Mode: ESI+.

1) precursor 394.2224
{"ms2": {"145.101": [13, "C11H13+"], "217.158": 12, "225.127": 11, "229.122": [12, "C15H17O2+ loss of C6H15NO4"], "239.144": 15, "243.138": [12, "C16H19O2+ loss of C5H13NO4"], "257.118": 13, "257.154": [16, "C17H21O2+ loss of C4H11NO4"], "267.140": [11, "C18H19O2+ loss of C3H13NO4"], "271.169": [18, "C18H23O2+ loss of C3H9NO4"], "281.154": [16, "C19H21O2+ loss of C2H11NO4"], "285.112": 11, "285.149": [17, "C18H21O3+ loss of C3H11NO3"], "299.164": [31, "C19H23O3+ loss of C2H9NO3"], "317.138": [13, "C18H21O5+ loss of C3H11NO"], "317.175": [23, "C19H25O4+ loss of C2H7NO2"], "327.159": 27, "331.190": [22, "C20H27O4+ loss of CH5NO2"], "345.133": 14, "345.170": [100, "C20H25O5+ loss of CH7NO"], "359.185": [32, "C21H27O5+ loss of H2O + NH3"], "377.198": [30, "C21H29O6+ loss of NH3"]}}
Interpretation: Likely formula C21H28O6 ([M+NH4]+, ion C21H32NO6+). Estimated probability 0.99. Elutes at 550 s.

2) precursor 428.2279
{"ms2": {"213.128": [33, "C15H17O+"], "227.107": [43, "C15H15O2+"], "241.123": 61, "245.117": 38, "255.138": 37, "259.133": 54, "269.118": 47, "273.149": 64, "283.133": [34, "C18H19O3+ loss of C3H15NO5"], "287.128": 64, "301.144": [92, "C18H21O4+ loss of C3H13NO4"], "315.123": [37, "C18H19O5+ loss of C3H15NO3"], "319.117": 33, "319.155": [81, "C18H23O5+ loss of C3H11NO3"], "329.138": [54, "C19H21O5+ loss of C2H13NO3"], "333.170": [75, "C19H25O5+ loss of C2H9NO3"], "347.149": [64, "C19H23O6+ loss of C2H11NO2"], "351.181": [40, "C19H27O6+ loss of C2H7NO2"], "361.165": [76, "C20H25O6+ loss of CH9NO2"], "379.137": 32, "379.176": [100, "C20H27O7+ loss of CH7NO"], "393.191": [35, "C21H29O7+ loss of H2O + NH3"]}}
Interpretation: Likely formula C21H30O8 ([M+NH4]+, ion C21H34NO8+). Estimated probability 1.00. Elutes at 540 s.

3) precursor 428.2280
{"ms2": {"227.108": [30, "C15H15O2+"], "241.123": 47, "245.118": 33, "259.097": 33, "259.134": 44, "273.113": 36, "273.149": 52, "283.133": [34, "C18H19O3+ loss of C3H15NO5"], "287.128": 41, "301.144": [83, "C18H21O4+ loss of C3H13NO4"], "315.160": [37, "C19H23O4+ loss of C2H11NO4"], "319.118": 38, "319.155": [59, "C18H23O5+ loss of C3H11NO3"], "329.139": [47, "C19H21O5+ loss of C2H13NO3"], "333.170": [68, "C19H25O5+ loss of C2H9NO3"], "347.150": [46, "C19H23O6+ loss of C2H11NO2"], "351.143": 32, "351.181": [39, "C19H27O6+ loss of C2H7NO2"], "361.165": [69, "C20H25O6+ loss of CH9NO2"], "379.137": 47, "379.176": [100, "C20H27O7+ loss of CH7NO"], "393.193": [39, "C21H29O7+ loss of H2O + NH3"]}}
Interpretation: Likely formula C21H30O8 ([M+NH4]+, ion C21H34NO8+). Estimated probability 0.99. Elutes at 515 s.

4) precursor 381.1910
{"ms2": {"119.086": [59, "C9H11+"], "173.096": [62, "C12H13O+"], "183.117": [50, "C14H15+ loss of C6H14O7"], "187.112": [64, "C13H15O+ loss of C7H14O6"], "201.091": [52, "C13H13O2+ loss of C7H16O5"], "201.128": [53, "C14H17O+ loss of C6H12O6"], "211.112": 63, "215.106": 48, "225.128": 49, "229.086": 50, "229.122": [91, "C15H17O2+ loss of C5H12O5"], "243.102": 59, "243.138": [97, "C16H19O2+ loss of C4H10O5"], "257.118": 60, "261.112": 47, "261.149": [61, "C16H21O3+ loss of C4H8O4"], "271.133": [98, "C17H19O3+ loss of C3H10O4"], "289.144": [100, "C17H21O4+ loss of C3H8O3"], "303.160": [76, "C18H23O4+ loss of C2H6O3"], "317.139": [67, "C18H21O5+ loss of C2H8O2"], "331.154": [74, "C19H23O5+ loss of CH6O2"], "349.165": [82, "C19H25O6+ loss of CH4O"]}}
Interpretation: Likely formula C20H28O7 ([M+H]+, ion C20H29O7+). Estimated probability 0.94. Elutes at 544 s.

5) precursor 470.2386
{"ms2": {"110.097": 100, "241.123": [46, "C16H17O2+"], "255.139": [36, "C17H19O2+"], "259.132": 38, "269.117": 38, "283.133": 56, "287.128": 36, "297.149": 39, "301.144": 56, "311.128": 54, "315.160": 50, "325.144": [38, "C20H21O4+ loss of C3H15NO5"], "329.139": 71, "343.155": [78, "C20H23O5+ loss of C3H13NO4"], "361.165": [82, "C20H25O6+ loss of C3H11NO3"], "371.150": [46, "C21H23O6+ loss of C2H13NO3"], "375.181": [62, "C21H27O6+ loss of C2H9NO3"], "379.176": [39, "C20H27O7+ loss of C3H9NO2"], "389.160": [69, "C21H25O7+ loss of C2H11NO2"], "393.195": 43, "403.174": 71, "421.190": 95}}
Interpretation: Ion formula C23H36NO9+; adduct and structure open. Estimated probability 0.99. Elutes at 545 s.

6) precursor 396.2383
{"ms2": {"93.070": [8, "C7H9+"], "135.117": [12, "C10H15+"], "147.117": [11, "C11H15+"], "153.091": [14, "C9H13O2+"], "209.154": [25, "C13H21O2+ loss of C8H13NO4"], "217.123": [9, "C14H17O2+ loss of C7H17NO4"], "245.117": 9, "255.174": [8, "C18H23O+ loss of C3H11NO5"], "273.185": [21, "C18H25O2+ loss of C3H9NO4"], "283.169": [11, "C19H23O2+ loss of C2H11NO4"], "287.128": 10, "291.195": 20, "301.179": 29, "305.139": 24, "319.154": [8, "C18H23O5+ loss of C3H11NO"], "319.191": [18, "C19H27O4+ loss of C2H7NO2"], "329.175": [10, "C20H25O4+ loss of CH9NO2"], "347.149": 9, "347.185": [100, "C20H27O5+ loss of CH7NO"], "361.201": 12, "365.197": [15, "C20H29O6+ loss of CH5N"], "379.213": [47, "C21H31O6+ loss of NH3"]}}
Interpretation: Likely formula C21H30O6 ([M+NH4]+, ion C21H34NO6+). Estimated probability 1.00. Elutes at 558 s.

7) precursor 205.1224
{"ms2": {"91.055": [2, "C7H7+ loss of C6H10O2"], "105.070": [3, "C8H9+ loss of C5H8O2"], "107.086": [3, "C8H11+ loss of C5H6O2"], "117.070": [4, "C9H9+ loss of C4H8O2"], "119.086": [2, "C9H11+ loss of C4H6O2"], "121.101": [4, "C9H13+ loss of C4H4O2"], "131.086": [4, "C10H11+ loss of C3H6O2"], "135.081": [4, "C9H11O+ loss of C4H6O"], "145.065": [3, "C10H9O+ loss of C3H8O"], "145.101": [8, "C11H13+ loss of C2H4O2"], "147.081": [2, "C10H11O+ loss of C3H6O"], "149.096": [3, "C10H13O+ loss of C3H4O"], "149.133": [5, "C11H17+ loss of C2O2"], "159.117": [9, "C12H15+ loss of CH2O2"], "163.075": [3, "C10H11O2+ loss of C3H6"], "163.112": [6, "C11H15O+ loss of C2H2O"], "172.088": [7, "C12H12O+•"], "177.091": [2, "C11H13O2+ loss of C2H4"], "177.127": [14, "C12H17O+ loss of CO"], "187.112": [14, "C13H15O+ loss of H2O"], "190.099": [3, "C12H14O2+•"], "205.122": [100, "C13H17O2+ precursor"]}}
Interpretation: Ion formula C13H17O2+; adduct and structure open. Estimated probability 1.00. Elutes at 551 s.

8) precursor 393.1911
{"ms2": {"157.101": [49, "C12H13+"], "171.117": [54, "C13H15+"], "173.096": [50, "C12H13O+"], "199.111": 61, "213.091": [46, "C14H13O2+ loss of C7H16O5"], "213.127": [58, "C15H17O+ loss of C6H12O6"], "227.107": [60, "C15H15O2+ loss of C6H14O5"], "227.143": [52, "C16H19O+ loss of C5H10O6"], "241.123": [83, "C16H17O2+ loss of C5H12O5"], "255.138": [100, "C17H19O2+ loss of C4H10O5"], "259.132": 55, "273.149": [59, "C17H21O3+ loss of C4H8O4"], "283.134": [85, "C18H19O3+ loss of C3H10O4"], "287.129": [47, "C17H19O4+ loss of C4H10O3"], "297.149": [50, "C19H21O3+ loss of C2H8O4"], "301.144": [82, "C18H21O4+ loss of C3H8O3"], "315.160": [87, "C19H23O4+ loss of C2H6O3"], "319.155": [62, "C18H23O5+ loss of C3H6O2"], "333.170": [67, "C19H25O5+ loss of C2H4O2"], "343.154": [78, "C20H23O5+ loss of CH6O2"], "361.166": [75, "C20H25O6+ loss of CH4O"], "393.194": [83, "C21H29O7+ precursor"]}}
Interpretation: Ion formula C21H29O7+; adduct and structure open. Estimated probability 1.00. Elutes at 523 s.

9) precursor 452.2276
{"ms2": {"237.128": [33, "C17H17O+"], "241.123": [31, "C16H17O2+"], "255.138": [36, "C17H19O2+ loss of C6H15NO6"], "265.124": 34, "269.153": 34, "283.133": 49, "297.149": 57, "311.128": 35, "311.164": [32, "C20H23O3+ loss of C3H11NO5"], "315.159": [35, "C19H23O4+ loss of C4H11NO4"], "325.144": [61, "C20H21O4+ loss of C3H13NO4"], "329.175": [42, "C20H25O4+ loss of C3H9NO4"], "339.159": [31, "C21H23O4+ loss of C2H11NO4"], "343.154": [56, "C20H23O5+ loss of C3H11NO3"], "357.170": [80, "C21H25O5+ loss of C2H9NO3"], "371.149": 38, "375.181": [55, "C21H27O6+ loss of C2H7NO2"], "385.162": 63, "389.197": [32, "C22H29O6+ loss of CH5NO2"], "403.176": [100, "C22H27O7+ loss of CH7NO"], "417.185": 45, "435.201": 44}}
Interpretation: Likely formula C23H30O8 ([M+NH4]+, ion C23H34NO8+). Estimated probability 0.95. Elutes at 537 s.

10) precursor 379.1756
{"ms2": {"93.070": [28, "C7H9+"], "157.101": [33, "C12H13+"], "171.117": [29, "C13H15+"], "199.112": [40, "C14H15O+ loss of C6H12O6"], "217.122": [30, "C14H17O2+ loss of C6H10O5"], "227.107": [45, "C15H15O2+ loss of C5H12O5"], "231.102": [46, "C14H15O3+ loss of C6H12O4"], "241.122": [44, "C16H17O2+ loss of C4H10O5"], "245.117": [46, "C15H17O3+ loss of C5H10O4"], "255.102": 46, "259.133": [37, "C16H19O3+ loss of C4H8O4"], "269.118": [27, "C17H17O3+ loss of C3H10O4"], "273.186": [32, "C18H25O2+ loss of C2H2O5"], "287.129": [47, "C17H19O4+ loss of C3H8O3"], "301.144": [30, "C18H21O4+ loss of C2H6O3"], "301.180": [48, "C19H25O3+ loss of CH2O4"], "305.139": [100, "C17H21O5+ loss of C3H6O2"], "319.154": [27, "C18H23O5+ loss of C2H4O2"], "329.175": 37, "347.149": 32, "347.186": 77, "379.173": [37, "C20H27O7+ precursor"]}}
Interpretation: Likely formula C20H26O7 ([M+H]+, ion C20H27O7+). Estimated probability 0.91. Elutes at 558 s.
Ranked candidates for C20H26O7 [M+H]+: 0.18 COC(=O)CC1OC(=O)C=C2C3(C)CCCC(C)(C(C)=O)C3C(O)C3OC213 | 0.82 none of these

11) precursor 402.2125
{"ms2": {"81.071": [29, "C6H9+"], "99.081": [14, "C6H11O+"], "109.065": [36, "C7H9O+"], "141.091": [100, "C8H13O2+"], "151.075": [17, "C9H11O2+"], "155.071": [20, "C8H11O3+"], "169.086": [27, "C9H13O3+"], "173.096": [23, "C12H13O+"], "201.091": [23, "C13H13O2+"], "205.123": [19, "C13H17O2+ loss of C6H15NO6"], "215.107": [23, "C14H15O2+ loss of C5H17NO6"], "219.102": [26, "C13H15O3+ loss of C6H17NO5"], "233.117": 37, "243.102": 14, "261.112": 34, "275.128": [24, "C16H19O4+ loss of C3H13NO4"], "289.107": [16, "C16H17O5+ loss of C3H15NO3"], "293.138": 36, "321.133": [28, "C17H21O6+ loss of C2H11NO2"], "325.166": [14, "C17H25O6+ loss of C2H7NO2"], "335.149": [16, "C18H23O6+ loss of CH9NO2"], "353.160": [41, "C18H25O7+ loss of CH7NO"]}}
Interpretation: Likely formula C19H28O8 ([M+NH4]+, ion C19H32NO8+). Estimated probability 0.99. Elutes at 550 s.

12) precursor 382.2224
{"ms2": {"227.143": 20, "245.117": 23, "245.154": [23, "C16H21O2+ loss of C4H11NO4"], "255.138": [19, "C17H19O2+ loss of C3H13NO4"], "259.169": 22, "269.154": [23, "C18H21O2+ loss of C2H11NO4"], "273.113": 30, "273.149": [23, "C17H21O3+ loss of C3H11NO3"], "287.129": [21, "C17H19O4+ loss of C3H13NO2"], "287.165": [42, "C18H23O3+ loss of C2H9NO3"], "301.180": [21, "C19H25O3+ loss of CH7NO3"], "305.139": [24, "C17H21O5+ loss of C3H11NO"], "305.175": [27, "C18H25O4+ loss of C2H7NO2"], "315.159": [39, "C19H23O4+ loss of CH9NO2"], "319.191": [24, "C19H27O4+ loss of CH5NO2"], "323.186": [18, "C18H27O5+ loss of C2H5NO"], "329.175": [18, "C20H25O4+ loss of 2 H2O + NH3"], "333.133": 28, "333.171": [42, "C19H25O5+ loss of CH7NO"], "347.185": [100, "C20H27O5+ loss of H2O + NH3"], "365.158": 19, "365.197": [74, "C20H29O6+ loss of NH3"]}}
Interpretation: Likely formula C20H28O6 ([M+NH4]+, ion C20H32NO6+). Estimated probability 0.96. Elutes at 534 s.

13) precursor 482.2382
{"ms2": {"107.086": [39, "C8H11+"], "119.086": [42, "C9H11+"], "183.117": [39, "C14H15+"], "271.133": [37, "C17H19O3+"], "295.133": 65, "299.128": 40, "309.149": 42, "313.144": 52, "323.128": 43, "327.159": 54, "341.139": 50, "345.170": [37, "C20H25O5+ loss of C4H11NO4"], "355.154": [78, "C21H23O5+ loss of C3H13NO4"], "373.165": [84, "C21H25O6+ loss of C3H11NO3"], "383.147": 48, "387.181": [65, "C22H27O6+ loss of C2H9NO3"], "391.177": [40, "C21H27O7+ loss of C3H9NO2"], "401.158": 40, "405.195": 53, "415.172": 55, "433.187": [100, "C23H29O8+ loss of CH7NO"], "447.196": 54}}
Interpretation: Likely formula C24H32O9 ([M+NH4]+, ion C24H36NO9+). Estimated probability 0.96. Elutes at 541 s.

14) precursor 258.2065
{"ms2": {"79.055": 2, "81.071": [10, "C6H9+ loss of C8H19NO3"], "83.086": [7, "C6H11+ loss of C8H17NO3"], "93.070": [4, "C7H9+ loss of C7H19NO3"], "95.086": [9, "C7H11+ loss of C7H17NO3"], "97.065": 3, "97.102": [6, "C7H13+ loss of C7H15NO3"], "107.086": [8, "C8H11+ loss of C6H17NO3"], "109.102": 3, "111.081": 2, "121.101": [7, "C9H13+ loss of C5H15NO3"], "124.112": 3, "131.086": 3, "163.148": [21, "C12H19+ loss of C2H9NO3"], "173.133": [8, "C13H17+ loss of CH11NO3"], "180.175": [23, "C12H22N+ loss of C2H6O3"], "181.159": [10, "C12H21O+ loss of C2H7NO2"], "191.143": 2, "198.185": [4, "C12H24NO+ loss of C2H4O2"], "208.170": [10, "C13H22NO+ loss of CH6O2"], "226.180": [100, "C13H24NO2+ loss of CH4O"], "258.207": [2, "C14H28NO3+ precursor"]}}
Interpretation: Likely formula C14H27NO3 ([M+H]+, ion C14H28NO3+). Estimated probability 0.99. Elutes at 548 s.
Ranked candidates for C14H27NO3 [M+H]+: 0.09 COC(=O)CCCCCCCCCCCC(N)=O (in silico) | 0.03 14-amino-14-oxotetradecanoic acid, NC(=O)CCCCCCCCCCCCC(=O)O (in silico) | 0.88 none of these

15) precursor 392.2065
{"ms2": {"147.080": [9, "C10H11O+"], "149.023": [6, "C8H5O3+"], "161.096": [6, "C11H13O+"], "169.085": 8, "173.096": [14, "C12H13O+"], "179.070": [7, "C10H11O3+"], "197.080": 14, "213.091": [6, "C14H13O2+ loss of C7H17NO4"], "241.086": 7, "259.096": 9, "269.153": 6, "279.139": [13, "C19H19O2+ loss of C2H11NO4"], "281.153": 8, "283.133": 8, "297.149": [30, "C19H21O3+ loss of C2H9NO3"], "307.133": [7, "C20H19O3+ loss of CH11NO3"], "315.159": 7, "325.144": [52, "C20H21O4+ loss of CH9NO2"], "329.176": [6, "C20H25O4+ loss of CH5NO2"], "343.154": [100, "C20H23O5+ loss of CH7NO"], "361.165": [92, "C20H25O6+ loss of CH5N"], "375.180": 9}}
Interpretation: Likely formula C21H26O6 ([M+NH4]+, ion C21H30NO6+). Estimated probability 0.99. Elutes at 553 s.

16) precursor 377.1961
{"ms2": {"157.101": [51, "C12H13+"], "197.133": [54, "C15H17+ loss of C6H12O6"], "211.112": [56, "C15H15O+ loss of C6H14O5"], "225.128": [64, "C16H17O+ loss of C5H12O5"], "229.123": [52, "C15H17O2+ loss of C6H12O4"], "239.107": 50, "239.144": [50, "C17H19O+ loss of C4H10O5"], "243.102": [49, "C15H15O3+ loss of C6H14O3"], "257.117": [73, "C16H17O3+ loss of C5H12O3"], "257.154": [52, "C17H21O2+ loss of C4H8O4"], "267.138": [65, "C18H19O2+ loss of C3H10O4"], "271.133": [54, "C17H19O3+ loss of C4H10O3"], "274.193": [69, "C18H26O2+•"], "285.113": 58, "285.149": [81, "C18H21O3+ loss of C3H8O3"], "299.164": [90, "C19H23O3+ loss of C2H6O3"], "317.138": 55, "317.175": [62, "C19H25O4+ loss of C2H4O2"], "327.159": 57, "345.133": 49, "345.170": [100, "C20H25O5+ loss of CH4O"], "377.197": [90, "C21H29O6+ precursor"]}}
Interpretation: Ion formula C21H29O6+; adduct and structure open. Possibly formed in the source. Estimated probability 1.00. Elutes at 552 s.

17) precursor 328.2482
{"ms2": {"79.055": 1, "81.070": 5, "84.045": 1, "93.070": 2, "95.086": 5, "98.061": 3, "98.097": 3, "99.081": 4, "107.086": [2, "C8H11+"], "112.112": [1, "C7H14N+"], "123.081": [5, "C8H11O+"], "135.117": [3, "C10H15+ loss of C8H19NO4"], "140.107": [29, "C8H14NO+ loss of C10H20O3"], "141.091": 5, "158.118": [100, "C8H16NO2+ loss of C10H18O2"], "176.128": [43, "C8H18NO3+ loss of C10H16O"], "310.238": [12, "C18H32NO3+ loss of H2O"], "328.248": [30, "C18H34NO4+ precursor"]}}
Interpretation: C18H33NO4, [M+H]+: CC(C)CC1NC(=O)CCCCCCCC(C)OC(=O)CC1O or an isomer (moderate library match). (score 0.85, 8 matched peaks). Elutes at 534 s.

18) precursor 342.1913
{"ms2": {"90.056": [52, "C3H8NO2+"], "95.086": [10, "C7H11+"], "97.065": [16, "C6H9O+"], "105.070": [16, "C8H9+"], "109.102": [30, "C8H13+"], "133.101": [29, "C10H13+"], "147.117": [15, "C11H15+ loss of C6H13NO6"], "151.112": [52, "C10H15O+ loss of C7H13NO5"], "161.096": [26, "C11H13O+ loss of C6H15NO5"], "175.112": [32, "C12H15O+ loss of C5H13NO5"], "179.107": [86, "C11H15O2+ loss of C6H13NO4"], "187.112": [9, "C13H15O+ loss of C4H13NO5"], "193.122": [40, "C12H17O2+ loss of C5H11NO4"], "203.107": 49, "215.107": [8, "C14H15O2+ loss of C3H13NO4"], "219.138": [8, "C14H19O2+ loss of C3H9NO4"], "221.117": [100, "C13H17O3+ loss of C4H11NO3"], "233.117": [10, "C14H17O3+ loss of C3H11NO3"], "247.133": [12, "C15H19O3+ loss of C2H9NO3"], "253.144": [79, "C14H21O4+ loss of C3H7NO2"], "292.155": [17, "C16H22NO4+ loss of CH6O2"], "293.138": [21, "C16H21O5+ loss of CH7NO"]}}
Interpretation: Ion formula C17H28NO6+; adduct and structure open. Estimated probability 0.97. Elutes at 528 s.

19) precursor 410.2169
{"ms2": {"119.086": [44, "C9H11+"], "121.029": [36, "C7H5O2+"], "179.107": [43, "C11H15O2+"], "197.081": [35, "C10H13O4+"], "199.112": [41, "C14H15O+"], "231.138": [36, "C15H19O2+ loss of C6H13NO5"], "241.123": 40, "255.138": 55, "259.133": [39, "C16H19O3+ loss of C5H13NO4"], "277.144": [38, "C16H21O4+ loss of C5H11NO3"], "283.133": [54, "C18H19O3+ loss of C3H13NO4"], "287.165": [39, "C18H23O3+ loss of C3H9NO4"], "301.144": [58, "C18H21O4+ loss of C3H11NO3"], "315.159": [94, "C19H23O4+ loss of C2H9NO3"], "329.139": [40, "C19H21O5+ loss of C2H11NO2"], "333.133": 36, "333.170": [83, "C19H25O5+ loss of C2H7NO2"], "343.154": [61, "C20H23O5+ loss of CH9NO2"], "347.186": [39, "C20H27O5+ loss of CH5NO2"], "361.165": [100, "C20H25O6+ loss of CH7NO"], "375.180": [62, "C21H27O6+ loss of H2O + NH3"], "393.191": [80, "C21H29O7+ loss of NH3"]}}
Interpretation: Likely formula C21H28O7 ([M+NH4]+, ion C21H32NO7+). Estimated probability 0.97. Elutes at 540 s.

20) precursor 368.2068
{"ms2": {"81.071": [28, "C6H9+"], "84.045": 49, "97.065": [16, "C6H9O+"], "99.045": [46, "C5H7O2+"], "105.070": [17, "C8H9+"], "109.102": [29, "C8H13+"], "116.071": 35, "133.101": [34, "C10H13+"], "147.117": [16, "C11H15+"], "151.112": [50, "C10H15O+"], "161.096": [31, "C11H13O+"], "175.112": [35, "C12H15O+ loss of C7H15NO5"], "177.128": [22, "C12H17O+ loss of C7H13NO5"], "179.107": [96, "C11H15O2+ loss of C8H15NO4"], "193.122": [37, "C12H17O2+ loss of C7H13NO4"], "203.107": [58, "C13H15O2+ loss of C6H15NO4"], "221.117": [100, "C13H17O3+ loss of C6H13NO3"], "253.144": [62, "C14H21O4+ loss of C5H9NO2"], "273.148": [17, "C17H21O3+ loss of C2H9NO3"], "318.171": [18, "C18H24NO4+ loss of CH6O2"], "319.154": [23, "C18H23O5+ loss of CH7NO"], "351.180": [14, "C19H27O6+ loss of NH3"]}}
Interpretation: Ion formula C19H30NO6+; adduct and structure open. Estimated probability 0.99. Elutes at 545 s.

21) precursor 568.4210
{"ms2": {"93.070": [7, "C7H9+"], "95.050": [5, "C6H7O+"], "95.086": [13, "C7H11+"], "105.070": [6, "C8H9+"], "107.086": [8, "C8H11+"], "119.086": [7, "C9H11+"], "121.101": [7, "C9H13+"], "123.081": [7, "C8H11O+"], "133.101": [8, "C10H13+"], "153.055": [5, "C8H9O3+"], "159.118": [5, "C12H15+"], "161.097": [5, "C11H13O+"], "165.091": [6, "C10H13O2+"], "170.117": [14, "C9H16NO2+"], "175.112": [5, "C12H15O+"], "308.223": [6, "C18H30NO3+"], "326.232": 6, "519.224": 6, "532.401": [9, "C32H54NO5+ loss of 2 H2O"], "533.242": 5, "550.411": [25, "C32H56NO6+ loss of H2O"], "568.422": [100, "C32H58NO7+ precursor"]}}
Interpretation: Ion formula C32H58NO7+; adduct and structure open. Estimated probability 0.97. Elutes at 542 s.

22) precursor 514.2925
{"ms2": {"86.097": [14, "C5H12N+"], "93.070": [5, "C7H9+"], "104.108": 3, "112.112": [24, "C7H14N+"], "123.081": 3, "125.000": [6, "C2H6O4P+"], "126.128": 3, "184.074": [100, "C5H15NO4P+"], "313.143": 3, "327.159": 3, "355.155": 4, "373.166": 3, "387.184": 4, "398.306": 7, "405.154": 3, "405.192": 3, "415.177": 4, "433.193": 3, "447.207": 3, "465.211": 4, "496.283": [14, "C26H43NO6P+ loss of H2O"], "514.292": [7, "C26H45NO7P+ precursor"]}}
Interpretation: [M+H]+ of LPC 18:5, C26H44NO7P (rule-based lipid annotation). Elutes at 556 s.

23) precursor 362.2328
{"ms2": {"82.066": 4, "88.040": [4, "C3H6NO2+"], "91.055": [12, "C7H7+"], "93.070": [5, "C7H9+"], "105.070": [8, "C8H9+"], "107.086": [4, "C8H11+"], "129.070": [9, "C10H9+"], "131.086": 4, "133.065": [5, "C9H9O+"], "135.117": 4, "157.065": [4, "C11H9O+"], "174.091": [42, "C11H12NO+ loss of C10H20O3"], "175.076": [7, "C11H11O2+ loss of C10H21NO2"], "192.102": [100, "C11H14NO2+ loss of C10H18O2"], "203.107": 4, "210.113": [62, "C11H16NO3+ loss of C10H16O"], "308.258": 9, "327.160": 3, "330.174": 4, "344.224": [13, "C21H30NO3+ loss of H2O"], "345.171": 5, "362.234": [32, "C21H32NO4+ precursor"]}}
Interpretation: Ion formula C21H32NO4+; adduct and structure open. Estimated probability 0.99. Elutes at 555 s.

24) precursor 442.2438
{"ms2": {"241.123": [49, "C16H17O2+"], "255.139": 57, "269.153": 41, "273.113": 45, "273.149": 50, "283.133": 50, "287.128": 48, "287.164": 48, "301.144": 61, "305.139": 44, "315.123": 43, "315.160": [96, "C19H23O4+ loss of C3H13NO4"], "333.134": 58, "333.170": [63, "C19H25O5+ loss of C3H11NO3"], "343.154": [57, "C20H23O5+ loss of C2H13NO3"], "347.149": 42, "347.186": [72, "C20H27O5+ loss of C2H9NO3"], "361.165": [64, "C20H25O6+ loss of C2H11NO2"], "375.181": [85, "C21H27O6+ loss of CH9NO2"], "393.153": 62, "393.192": [100, "C21H29O7+ loss of CH7NO"], "407.213": 43}}
Interpretation: Likely formula C22H32O8 ([M+NH4]+, ion C22H36NO8+). Estimated probability 0.99. Elutes at 548 s.

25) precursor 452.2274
{"ms2": {"127.039": [43, "C6H7O3+"], "241.123": [35, "C16H17O2+"], "255.138": [36, "C17H19O2+ loss of C6H15NO6"], "265.123": 32, "269.153": 34, "279.138": 41, "283.133": 45, "297.149": 60, "301.144": [32, "C18H21O4+ loss of C5H13NO4"], "311.128": 31, "311.165": [44, "C20H23O3+ loss of C3H11NO5"], "325.144": [49, "C20H21O4+ loss of C3H13NO4"], "329.176": [66, "C20H25O4+ loss of C3H9NO4"], "339.160": [48, "C21H23O4+ loss of C2H11NO4"], "343.154": [53, "C20H23O5+ loss of C3H11NO3"], "357.170": [88, "C21H25O5+ loss of C2H9NO3"], "375.183": 70, "385.164": 71, "389.196": [70, "C22H29O6+ loss of CH5NO2"], "403.178": [100, "C22H27O7+ loss of CH7NO"], "417.188": 81, "435.205": 58}}
Interpretation: Likely formula C23H30O8 ([M+NH4]+, ion C23H34NO8+). Estimated probability 0.96. Elutes at 512 s.

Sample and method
Source given for the study: environmental samples
Instrument: Q Exactive
Preparation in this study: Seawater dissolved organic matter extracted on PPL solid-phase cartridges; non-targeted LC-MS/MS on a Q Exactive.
Extract: PPL solid-phase extraction
Material: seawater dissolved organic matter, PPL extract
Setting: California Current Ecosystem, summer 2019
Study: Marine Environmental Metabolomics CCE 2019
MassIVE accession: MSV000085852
